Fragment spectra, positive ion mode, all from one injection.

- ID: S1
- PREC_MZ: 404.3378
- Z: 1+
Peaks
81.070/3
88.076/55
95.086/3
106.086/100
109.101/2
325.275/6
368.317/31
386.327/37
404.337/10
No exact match. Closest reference: a known compound, CC(CCC(=O)N(CCO)CCO)C1CCC2C3CCC4CC(O)CCC4(C)C3CC(O)C12C ([M+H]+ 480.3684), shifted by -76.0313 (-C6H4). Formula C22H45NO5, [M+H]+. The link is tentative. Retention time: 549 s.
Peak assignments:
  404.337: C22H46NO5+ (precursor)
  386.327: C22H44NO4+
  368.317: C22H42NO3+
  109.101: C8H13+
  106.086: C4H12NO2+
  95.086: C7H11+
  88.076: C4H10NO+
  81.070: C6H9+

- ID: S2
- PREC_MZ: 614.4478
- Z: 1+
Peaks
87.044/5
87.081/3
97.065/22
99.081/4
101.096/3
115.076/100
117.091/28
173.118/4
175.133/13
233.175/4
Likely formula C30H60O11 ([M+NH4]+, ion C30H64NO11+). Likely class: Organooxygen compounds. Estimated probability 0.95. Retention time: 563 s.
Peak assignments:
  175.133: C9H19O3+
  117.091: C6H13O2+
  115.076: C6H11O2+
  99.081: C6H11O+
  97.065: C6H9O+
  87.044: C4H7O2+
Candidates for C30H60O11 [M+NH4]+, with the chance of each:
  CC(O)COC(C)COC(C)COC(C)COC(C)COC(C)COC(C)COC(C)COC(C)COCC1CO1 (in silico) 14%
  CC(CO)OCC(C)OCC(C)OCC(C)OCC(C)OCC(C)OCC(C)OCC(C)OCC(C)OCC1CO1 (in silico) 3%
  other 83%

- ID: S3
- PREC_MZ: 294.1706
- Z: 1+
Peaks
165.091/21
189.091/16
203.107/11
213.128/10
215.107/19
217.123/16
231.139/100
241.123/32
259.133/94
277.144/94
Likely formula C16H20O4 ([M+NH4]+, ion C16H24NO4+). Estimated probability 0.99. Retention time: 545 s.
Peak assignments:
  277.144: C16H21O4+
  259.133: C16H19O3+
  241.123: C16H17O2+
  231.139: C15H19O2+
  217.123: C14H17O2+
  215.107: C14H15O2+
  213.128: C15H17O+
  203.107: C13H15O2+
  189.091: C12H13O2+
  165.091: C10H13O2+
Candidates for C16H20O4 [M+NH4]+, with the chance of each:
  CC1=C(C)C(=O)C(CCC2(C)CCC(=O)O2)=C(C)C1=O 24%
  CC(=CCC1=C(C)C(=O)C(C)=C(C)C1=O)CCC(=O)O 16%
  other 60%

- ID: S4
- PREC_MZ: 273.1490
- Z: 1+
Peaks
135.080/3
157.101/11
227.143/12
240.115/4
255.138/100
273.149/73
Likely formula C17H20O3 ([M+H]+, ion C17H21O3+). Estimated probability 0.76. Retention time: 565 s.
Peak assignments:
  273.149: C17H21O3+ (precursor)
  255.138: C17H19O2+
  227.143: C16H19O+
  157.101: C12H13+

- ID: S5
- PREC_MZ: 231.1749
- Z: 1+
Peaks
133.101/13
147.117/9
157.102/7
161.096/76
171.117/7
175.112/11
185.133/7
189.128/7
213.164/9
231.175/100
The ion is C16H23O+. Estimated probability 0.99. Retention time: 545 s.
Peak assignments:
  231.175: C16H23O+ (precursor)
  213.164: C16H21+
  189.128: C13H17O+
  185.133: C14H17+
  175.112: C12H15O+
  171.117: C13H15+
  161.096: C11H13O+
  157.102: C12H13+
  147.117: C11H15+

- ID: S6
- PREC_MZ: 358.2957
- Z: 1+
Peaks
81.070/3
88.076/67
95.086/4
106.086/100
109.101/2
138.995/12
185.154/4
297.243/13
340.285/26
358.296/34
Level 3: related to the [M+H]+ ion of Lauryl diethanolamide, CCCCCCCCCCCC(=O)N(CCO)CCO, with +C4H6O (+70.0419 Da). Ion C20H40NO4+, neutral C20H39NO4. The link is tentative. Retention time: 583 s.
Peak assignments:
  358.296: C20H40NO4+ (precursor)
  340.285: C20H38NO3+
  297.243: C18H33O3+
  109.101: C8H13+
  106.086: C4H12NO2+
  95.086: C7H11+
  88.076: C4H10NO+
  81.070: C6H9+

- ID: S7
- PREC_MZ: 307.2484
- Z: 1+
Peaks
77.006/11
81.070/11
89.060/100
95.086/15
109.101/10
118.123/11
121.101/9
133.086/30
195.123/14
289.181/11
Likely formula C16H34O5 ([M+H]+, ion C16H35O5+). Likely class: Organooxygen compounds. Estimated probability 0.94. Retention time: 575 s.
Peak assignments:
  195.123: C8H19O5+
  121.101: C9H13+
  109.101: C8H13+
  95.086: C7H11+
  89.060: C4H9O2+
  81.070: C6H9+
Candidates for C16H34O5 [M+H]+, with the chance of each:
  CCCCCCCCOCCOCCOCCOCCO 28%
  other 72%

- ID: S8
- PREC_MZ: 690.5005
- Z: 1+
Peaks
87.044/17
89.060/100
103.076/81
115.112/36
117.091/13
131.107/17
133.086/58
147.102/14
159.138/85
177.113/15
Likely formula C33H68O13 ([M+NH4]+, ion C33H72NO13+). Likely class: Organooxygen compounds. Estimated probability 0.93. Retention time: 556 s.
Peak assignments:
  177.113: C8H17O4+
  159.138: C9H19O2+
  147.102: C7H15O3+
  131.107: C7H15O2+
  117.091: C6H13O2+
  115.112: C7H15O+
  103.076: C5H11O2+
  89.060: C4H9O2+
  87.044: C4H7O2+

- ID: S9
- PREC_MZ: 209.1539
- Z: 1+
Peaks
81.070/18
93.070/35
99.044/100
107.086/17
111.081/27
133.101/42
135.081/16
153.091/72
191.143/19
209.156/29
Likely formula C13H20O2 ([M+H]+, ion C13H21O2+). Estimated probability 0.79. Retention time: 549 s.
Peak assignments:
  209.156: C13H21O2+ (precursor)
  191.143: C13H19O+
  153.091: C9H13O2+
  135.081: C9H11O+
  111.081: C7H11O+
  107.086: C8H11+
  99.044: C5H7O2+
  93.070: C7H9+
  81.070: C6H9+

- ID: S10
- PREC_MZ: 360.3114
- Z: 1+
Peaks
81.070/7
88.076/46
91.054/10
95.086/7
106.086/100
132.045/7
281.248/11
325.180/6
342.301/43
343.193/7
Likely formula C20H41NO4 ([M+H]+, ion C20H42NO4+). Likely class: Fatty Acyls. Estimated probability 0.96. Retention time: 573 s.
Peak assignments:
  342.301: C20H40NO3+
  281.248: C18H33O2+
  106.086: C4H12NO2+
  95.086: C7H11+
  91.054: C7H7+
  88.076: C4H10NO+
  81.070: C6H9+
Candidates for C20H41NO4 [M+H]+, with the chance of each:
  16-hydroxy-N,N-bis(2-hydroxyethyl)hexadecanamide, O=C(CCCCCCCCCCCCCCCO)N(CCO)CCO 51%
  other 49%

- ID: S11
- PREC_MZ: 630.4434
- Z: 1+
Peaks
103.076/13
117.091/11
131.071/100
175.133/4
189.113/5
Likely formula C30H60O12 ([M+NH4]+, ion C30H64NO12+). Estimated probability 0.96. Retention time: 544 s.
Peak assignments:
  189.113: C9H17O4+
  175.133: C9H19O3+
  131.071: C6H11O3+
  117.091: C6H13O2+
  103.076: C5H11O2+
Candidates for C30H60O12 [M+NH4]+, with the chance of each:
  CC(O)COC(C)COC(C)COC(C)COC(C)COC(C)COC(C)COC(C)COC(C)COC(C)C(=O)O (in silico) 9%
  CC(O)COC(C)COC(C)COC(C)COC(C)COC(C)COC(C)COC(C)COC(C)COCCC(=O)O 6%
  other 85%

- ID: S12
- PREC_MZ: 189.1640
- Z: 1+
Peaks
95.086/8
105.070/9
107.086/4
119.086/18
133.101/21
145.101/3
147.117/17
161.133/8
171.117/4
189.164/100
The ion is C14H21+. Estimated probability 1.00. Retention time: 580 s.
Peak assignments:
  189.164: C14H21+ (precursor)
  161.133: C12H17+
  147.117: C11H15+
  145.101: C11H13+
  119.086: C9H11+
  107.086: C8H11+
  105.070: C8H9+
  95.086: C7H11+

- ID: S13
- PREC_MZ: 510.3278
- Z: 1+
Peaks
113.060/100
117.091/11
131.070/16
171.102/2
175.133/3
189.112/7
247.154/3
Likely formula C24H44O10 ([M+NH4]+, ion C24H48NO10+). Estimated probability 0.92. Retention time: 553 s.
Peak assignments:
  189.112: C9H17O4+
  131.070: C6H11O3+
  117.091: C6H13O2+
  113.060: C6H9O2+

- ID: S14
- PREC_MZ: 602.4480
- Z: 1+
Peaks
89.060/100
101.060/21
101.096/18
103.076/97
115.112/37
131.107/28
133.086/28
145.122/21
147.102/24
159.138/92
Likely formula C29H60O11 ([M+NH4]+, ion C29H64NO11+). Likely class: Organooxygen compounds. Estimated probability 0.93. Retention time: 555 s.
Peak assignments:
  159.138: C9H19O2+
  147.102: C7H15O3+
  145.122: C8H17O2+
  131.107: C7H15O2+
  115.112: C7H15O+
  103.076: C5H11O2+
  101.096: C6H13O+
  101.060: C5H9O2+
  89.060: C4H9O2+

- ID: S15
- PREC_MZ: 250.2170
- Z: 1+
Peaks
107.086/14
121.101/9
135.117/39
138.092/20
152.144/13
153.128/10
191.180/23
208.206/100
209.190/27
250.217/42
The ion is C16H28NO+. Estimated probability 0.99. Retention time: 564 s.
Peak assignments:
  250.217: C16H28NO+ (precursor)
  209.190: C14H25O+
  208.206: C14H26N+
  191.180: C14H23+
  153.128: C10H17O+
  152.144: C10H18N+
  138.092: C8H12NO+
  135.117: C10H15+
  121.101: C9H13+
  107.086: C8H11+

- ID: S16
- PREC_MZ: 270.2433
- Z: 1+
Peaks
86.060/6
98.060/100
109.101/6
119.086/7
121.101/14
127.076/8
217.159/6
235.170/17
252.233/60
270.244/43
Likely formula C16H31NO2 ([M+H]+, ion C16H32NO2+). Estimated probability 0.84. Retention time: 547 s.
Peak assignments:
  270.244: C16H32NO2+ (precursor)
  252.233: C16H30NO+
  127.076: C7H11O2+
  121.101: C9H13+
  119.086: C9H11+
  109.101: C8H13+
  98.060: C5H8NO+
  86.060: C4H8NO+

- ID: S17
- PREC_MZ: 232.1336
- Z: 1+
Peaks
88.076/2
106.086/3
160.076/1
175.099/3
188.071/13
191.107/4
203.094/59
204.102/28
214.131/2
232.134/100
C14H17NO2, seen as [M+H]+. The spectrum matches 7-Diethylamino-4-methylcoumarin, CCN(CC)c1ccc2c(C)cc(=O)oc2c1 (MSI level 2). (Phenylpropanoids and polyketides / Coumarins and derivatives). Retention time: 571 s.
Peak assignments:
  232.134: C14H18NO2+ (precursor)
  204.102: C12H14NO2+
  203.094: C12H13NO2+•
  188.071: C11H10NO2+
  160.076: C10H10NO+

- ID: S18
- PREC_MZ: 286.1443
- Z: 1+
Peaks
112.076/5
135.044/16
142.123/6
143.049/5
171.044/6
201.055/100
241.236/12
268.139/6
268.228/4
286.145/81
Formula C17H19NO3, ion [M+H]+. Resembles Piperine (O=C(C=CC=Cc1ccc2c(c1)OCO2)N1CCCCC1) but not peak for peak; possibly an isomer. (Alkaloids and derivatives). Retention time: 568 s.
Peak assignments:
  286.145: C17H20NO3+ (precursor)
  201.055: C12H9O3+
  171.044: C11H7O2+
  143.049: C10H7O+
  135.044: C8H7O2+
  112.076: C6H10NO+

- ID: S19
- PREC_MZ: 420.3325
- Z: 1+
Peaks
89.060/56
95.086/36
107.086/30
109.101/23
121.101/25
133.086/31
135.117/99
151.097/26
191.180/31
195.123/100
Likely formula C22H42O6 ([M+NH4]+, ion C22H46NO6+). Estimated probability 0.91. Retention time: 584 s.
Peak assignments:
  195.123: C8H19O5+
  191.180: C14H23+
  151.097: C6H15O4+
  135.117: C10H15+
  121.101: C9H13+
  109.101: C8H13+
  107.086: C8H11+
  95.086: C7H11+

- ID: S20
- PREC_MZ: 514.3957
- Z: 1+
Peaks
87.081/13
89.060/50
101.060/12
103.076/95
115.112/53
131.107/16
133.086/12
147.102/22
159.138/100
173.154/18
Likely formula C25H52O9 ([M+NH4]+, ion C25H56NO9+). Likely class: Organooxygen compounds. Estimated probability 0.94. Retention time: 566 s.
Peak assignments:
  173.154: C10H21O2+
  159.138: C9H19O2+
  147.102: C7H15O3+
  131.107: C7H15O2+
  115.112: C7H15O+
  103.076: C5H11O2+
  101.060: C5H9O2+
  89.060: C4H9O2+
  87.081: C5H11O+

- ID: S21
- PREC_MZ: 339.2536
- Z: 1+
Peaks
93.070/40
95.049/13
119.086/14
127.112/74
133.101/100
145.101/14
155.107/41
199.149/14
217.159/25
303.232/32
The ion is C20H35O4+. Estimated probability 0.99. Retention time: 541 s.
Peak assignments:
  303.232: C20H31O2+
  155.107: C9H15O2+
  145.101: C11H13+
  127.112: C8H15O+
  119.086: C9H11+
  95.049: C6H7O+
  93.070: C7H9+

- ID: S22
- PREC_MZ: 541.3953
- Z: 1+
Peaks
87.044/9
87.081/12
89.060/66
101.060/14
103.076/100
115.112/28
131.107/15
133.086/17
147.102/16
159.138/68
The ion is C27H57O10+. Likely class: Organooxygen compounds. Estimated probability 0.90. Retention time: 561 s.
Peak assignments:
  159.138: C9H19O2+
  147.102: C7H15O3+
  131.107: C7H15O2+
  115.112: C7H15O+
  103.076: C5H11O2+
  101.060: C5H9O2+
  89.060: C4H9O2+
  87.081: C5H11O+
  87.044: C4H7O2+

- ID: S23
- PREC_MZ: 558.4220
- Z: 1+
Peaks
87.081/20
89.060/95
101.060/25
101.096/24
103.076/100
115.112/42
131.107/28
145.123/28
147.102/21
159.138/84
Likely formula C27H56O10 ([M+NH4]+, ion C27H60NO10+). Likely class: Organooxygen compounds. Estimated probability 0.93. Retention time: 557 s.
Peak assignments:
  159.138: C9H19O2+
  147.102: C7H15O3+
  145.123: C8H17O2+
  131.107: C7H15O2+
  115.112: C7H15O+
  103.076: C5H11O2+
  101.096: C6H13O+
  101.060: C5H9O2+
  89.060: C4H9O2+
  87.081: C5H11O+
Candidates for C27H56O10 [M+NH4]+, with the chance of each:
  CCCCCOCCOCCOCCOCCOCCOCCOCCOCCOCCOCCCC 11%
  other 89%

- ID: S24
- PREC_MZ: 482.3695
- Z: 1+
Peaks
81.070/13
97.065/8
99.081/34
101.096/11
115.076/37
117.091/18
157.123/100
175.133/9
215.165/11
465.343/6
Likely formula C24H48O8 ([M+NH4]+, ion C24H52NO8+). Estimated probability 0.99. Retention time: 577 s.
Peak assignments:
  465.343: C24H49O8+
  215.165: C12H23O3+
  175.133: C9H19O3+
  157.123: C9H17O2+
  117.091: C6H13O2+
  115.076: C6H11O2+
  101.096: C6H13O+
  99.081: C6H11O+
  97.065: C6H9O+
  81.070: C6H9+
Candidates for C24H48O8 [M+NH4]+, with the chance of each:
  C=CCOCC(C)OCC(C)OCC(C)OCC(C)OCC(C)OCC(C)OCC(C)O (in silico) 16%
  1,5,9,13,17,21,25,29-octaoxacyclodotriacontane, C1COCCCOCCCOCCCOCCCOCCCOCCCOCCCOC1 5%
  CCC(C)(C)C(=O)OCCCOCCCOCCCOCCCOCCCOCCCO 5%
  other 74%

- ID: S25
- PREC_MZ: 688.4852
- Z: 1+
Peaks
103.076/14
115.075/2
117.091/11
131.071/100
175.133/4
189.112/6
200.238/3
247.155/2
Likely formula C33H66O13 ([M+NH4]+, ion C33H70NO13+). Estimated probability 0.98. Retention time: 572 s.
Peak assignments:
  189.112: C9H17O4+
  175.133: C9H19O3+
  131.071: C6H11O3+
  117.091: C6H13O2+
  103.076: C5H11O2+
Candidates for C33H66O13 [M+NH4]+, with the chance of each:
  CC(O)COC(C)COC(C)COC(C)COC(C)COC(C)COC(C)COC(C)COC(C)COC(C)COC(C)C(=O)O (in silico) 12%
  CC(O)COC(C)COC(C)COC(C)COC(C)COC(C)COC(C)COC(C)COC(C)COC(C)COCCC(=O)O 6%
  other 82%

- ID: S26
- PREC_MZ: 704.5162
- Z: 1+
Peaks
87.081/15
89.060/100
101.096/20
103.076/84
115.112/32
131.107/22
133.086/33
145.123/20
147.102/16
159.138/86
Likely formula C34H70O13 ([M+NH4]+, ion C34H74NO13+). Likely class: Organooxygen compounds. Estimated probability 0.93. Retention time: 576 s.
Peak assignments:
  159.138: C9H19O2+
  147.102: C7H15O3+
  145.123: C8H17O2+
  131.107: C7H15O2+
  115.112: C7H15O+
  103.076: C5H11O2+
  101.096: C6H13O+
  89.060: C4H9O2+
  87.081: C5H11O+

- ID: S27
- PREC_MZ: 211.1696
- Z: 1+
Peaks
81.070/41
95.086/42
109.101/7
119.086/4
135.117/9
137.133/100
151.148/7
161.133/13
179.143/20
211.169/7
The ion is C13H23O2+. Estimated probability 0.99. Retention time: 559 s.
Peak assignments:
  211.169: C13H23O2+ (precursor)
  179.143: C12H19O+
  161.133: C12H17+
  151.148: C11H19+
  137.133: C10H17+
  135.117: C10H15+
  109.101: C8H13+
  95.086: C7H11+
  81.070: C6H9+

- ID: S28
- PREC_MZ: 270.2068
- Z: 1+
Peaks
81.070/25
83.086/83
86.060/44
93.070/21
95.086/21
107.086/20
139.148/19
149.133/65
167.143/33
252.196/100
Level 3: related to FA 11:1 amide of valine, with -CH2 (-14.0157 Da). So [M+H]+ of C15H27NO3. Probably one CH2 fewer (demethylated form or lower homolog); the site is not known. Retention time: 575 s.
Peak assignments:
  252.196: C15H26NO2+
  167.143: C11H19O+
  149.133: C11H17+
  107.086: C8H11+
  95.086: C7H11+
  93.070: C7H9+
  86.060: C4H8NO+
  83.086: C6H11+
  81.070: C6H9+

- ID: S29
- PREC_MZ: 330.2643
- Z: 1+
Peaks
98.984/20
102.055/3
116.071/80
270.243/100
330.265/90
The ion is C18H36NO4+. Likely class: Carboxylic acids and derivatives. Estimated probability 1.00. Retention time: 563 s.
Peak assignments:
  330.265: C18H36NO4+ (precursor)
  270.243: C16H32NO2+
  116.071: C5H10NO2+
Candidates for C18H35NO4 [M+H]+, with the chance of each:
  3-[2-carboxyethyl(dodecyl)amino]propanoic acid, CCCCCCCCCCCCN(CCC(=O)O)CCC(=O)O 7%
  CCCCCCCCCCCCNC(C(=O)O)C(C)OC(C)=O 5%
  other 88%

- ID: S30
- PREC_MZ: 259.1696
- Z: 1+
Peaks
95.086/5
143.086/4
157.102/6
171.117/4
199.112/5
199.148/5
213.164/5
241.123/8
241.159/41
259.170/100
The ion is C17H23O2+. Estimated probability 0.99. Retention time: 580 s.
Peak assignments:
  259.170: C17H23O2+ (precursor)
  241.159: C17H21O+
  213.164: C16H21+
  199.148: C15H19+
  199.112: C14H15O+
  171.117: C13H15+
  157.102: C12H13+
  143.086: C11H11+
  95.086: C7H11+

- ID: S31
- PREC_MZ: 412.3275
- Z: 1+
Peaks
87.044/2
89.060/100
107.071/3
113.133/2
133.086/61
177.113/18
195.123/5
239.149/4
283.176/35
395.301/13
Likely formula C20H42O7 ([M+NH4]+, ion C20H46NO7+). Likely class: Organooxygen compounds. Estimated probability 0.99. Retention time: 573 s.
Peak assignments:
  395.301: C20H43O7+
  283.176: C12H27O7+
  195.123: C8H19O5+
  177.113: C8H17O4+
  89.060: C4H9O2+
Candidates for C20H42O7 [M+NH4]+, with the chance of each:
  CCCCCCCCOCCOCCOCCOCCOCCOCCO 50%
  other 50%

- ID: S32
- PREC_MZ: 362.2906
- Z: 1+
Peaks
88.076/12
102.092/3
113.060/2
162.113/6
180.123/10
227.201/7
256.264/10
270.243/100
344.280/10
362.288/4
Likely formula C19H39NO5 ([M+H]+, ion C19H40NO5+). Estimated probability 0.98. Retention time: 558 s.
Peak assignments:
  362.288: C19H40NO5+ (precursor)
  344.280: C19H38NO4+
  270.243: C16H32NO2+
  256.264: C16H34NO+
  227.201: C14H27O2+
  180.123: C7H18NO4+
  162.113: C7H16NO3+
  88.076: C4H10NO+
Candidates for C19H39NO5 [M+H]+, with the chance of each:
  CCCCCCCCCCCC(=O)N(CCO)CCOCC(O)CO (in silico) 22%
  other 78%

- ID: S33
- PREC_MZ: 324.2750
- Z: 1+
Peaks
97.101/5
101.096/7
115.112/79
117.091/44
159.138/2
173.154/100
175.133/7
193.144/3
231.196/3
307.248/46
Likely formula C16H34O5 ([M+NH4]+, ion C16H38NO5+). Likely class: Organooxygen compounds. Estimated probability 0.99. Retention time: 541 s.
Peak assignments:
  307.248: C16H35O5+
  175.133: C9H19O3+
  173.154: C10H21O2+
  117.091: C6H13O2+
  115.112: C7H15O+
  101.096: C6H13O+
  97.101: C7H13+
Candidates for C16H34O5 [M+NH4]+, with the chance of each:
  CCCCOCC(C)OCC(C)OCC(C)OCC(C)O 45%
  3-[3-[3-(3-butoxypropoxy)propoxy]propoxy]propan-1-ol, CCCCOCCCOCCCOCCCOCCCO 16%
  2-[2-[2-(2-butoxypropoxy)propoxy]propoxy]propan-1-ol, CCCCOC(C)COC(C)COC(C)COC(C)CO 4%
  other 35%

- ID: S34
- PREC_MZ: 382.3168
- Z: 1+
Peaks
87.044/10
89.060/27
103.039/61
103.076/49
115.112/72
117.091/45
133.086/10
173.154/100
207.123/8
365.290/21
Likely formula C19H40O6 ([M+NH4]+, ion C19H44NO6+). Likely class: Organooxygen compounds. Estimated probability 0.96. Retention time: 579 s.
Peak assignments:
  365.290: C19H41O6+
  207.123: C9H19O5+
  173.154: C10H21O2+
  117.091: C6H13O2+
  115.112: C7H15O+
  103.076: C5H11O2+
  103.039: C4H7O3+
  89.060: C4H9O2+
  87.044: C4H7O2+
Candidates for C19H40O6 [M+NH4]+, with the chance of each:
  5,8,11,14-tetramethyl-4,7,10,13,16-pentaoxaicosan-2-ol, CCCCOCC(C)OCC(C)OCC(C)OCC(C)OCC(C)O 7%
  CC(C)COC(C)COC(C)COC(C)COC(C)COC(C)CO 3%
  CCCCOCCCOCCCOCCCOCCCOCCCO (in silico) 3%
  other 87%

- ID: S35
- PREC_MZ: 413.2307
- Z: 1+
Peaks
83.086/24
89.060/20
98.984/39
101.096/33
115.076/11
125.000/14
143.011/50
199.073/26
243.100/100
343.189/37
Likely formula C18H37O8P ([M+H]+, ion C18H38O8P+). Likely class: Organic phosphoric acids and derivatives. Estimated probability 0.92. Retention time: 564 s.
Peak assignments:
  343.189: C14H32O7P+
  243.100: C8H20O6P+
  199.073: C6H16O5P+
  143.011: C2H8O5P+
  125.000: C2H6O4P+
  115.076: C6H11O2+
  101.096: C6H13O+
  98.984: H4O4P+
  89.060: C4H9O2+
  83.086: C6H11+

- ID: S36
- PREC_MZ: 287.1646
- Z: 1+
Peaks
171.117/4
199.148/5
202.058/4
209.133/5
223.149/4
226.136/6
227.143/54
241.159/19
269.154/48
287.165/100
The ion is C18H23O3+. Estimated probability 1.00. Retention time: 568 s.
Peak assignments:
  287.165: C18H23O3+ (precursor)
  269.154: C18H21O2+
  241.159: C17H21O+
  227.143: C16H19O+
  226.136: C16H18O+•
  223.149: C17H19+
  209.133: C16H17+
  199.148: C15H19+
  171.117: C13H15+

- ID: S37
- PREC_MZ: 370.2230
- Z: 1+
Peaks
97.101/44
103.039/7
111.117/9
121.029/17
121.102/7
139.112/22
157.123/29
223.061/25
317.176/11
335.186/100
Likely formula C19H28O6 ([M+NH4]+, ion C19H32NO6+). Estimated probability 0.98. Retention time: 542 s.
Peak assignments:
  335.186: C19H27O5+
  317.176: C19H25O4+
  157.123: C9H17O2+
  139.112: C9H15O+
  121.102: C9H13+
  121.029: C7H5O2+
  111.117: C8H15+
  103.039: C4H7O3+
  97.101: C7H13+

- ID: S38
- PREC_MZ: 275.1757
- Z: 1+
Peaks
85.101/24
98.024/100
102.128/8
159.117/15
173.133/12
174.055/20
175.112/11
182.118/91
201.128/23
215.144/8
Likely formula C16H22N2O2 ([M+H]+, ion C16H23N2O2+). Likely class: Benzene and substituted derivatives. Estimated probability 0.92. Retention time: 581 s.
Peak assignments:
  215.144: C15H19O+
  201.128: C14H17O+
  182.118: C10H16NO2+
  175.112: C12H15O+
  174.055: C10H8NO2+
  173.133: C13H17+
  159.117: C12H15+
  102.128: C6H16N+
  98.024: C4H4NO2+
  85.101: C6H13+

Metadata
Source given for the study: environmental samples
Instrument: Q Exactive
Run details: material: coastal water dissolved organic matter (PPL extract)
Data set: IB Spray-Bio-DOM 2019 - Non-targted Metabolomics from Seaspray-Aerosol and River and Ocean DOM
